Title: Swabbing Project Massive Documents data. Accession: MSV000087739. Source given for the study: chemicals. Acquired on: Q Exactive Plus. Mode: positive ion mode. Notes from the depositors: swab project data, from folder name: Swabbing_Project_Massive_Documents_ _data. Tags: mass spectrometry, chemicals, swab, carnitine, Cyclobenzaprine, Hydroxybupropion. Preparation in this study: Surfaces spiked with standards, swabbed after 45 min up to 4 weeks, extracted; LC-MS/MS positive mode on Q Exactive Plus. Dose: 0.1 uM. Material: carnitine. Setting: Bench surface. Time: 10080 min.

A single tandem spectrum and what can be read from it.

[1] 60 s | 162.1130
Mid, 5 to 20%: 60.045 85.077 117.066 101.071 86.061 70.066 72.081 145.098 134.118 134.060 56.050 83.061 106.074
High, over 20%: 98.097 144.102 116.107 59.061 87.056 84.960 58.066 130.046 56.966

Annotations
1 (162.1130): The ion is C7H16NO3+. Class: Carboxylic acids and derivatives.
Peak assignments: m/z 56.050 C3H6N+; m/z 58.066 C3H8N+; m/z 60.045 C2H6NO+; m/z 70.066 C4H8N+ (C3H8O3 lost); m/z 72.081 C4H10N+ (C3H6O3 lost); m/z 86.061 C4H8NO+ (C3H8O2 lost); m/z 98.097 C6H12N+ (CH2O2 + H2O lost); m/z 116.107 C6H14NO+ (CH2O2 lost); m/z 134.118 C6H16NO2+ (CO lost); m/z 144.102 C7H14NO2+ (H2O lost)
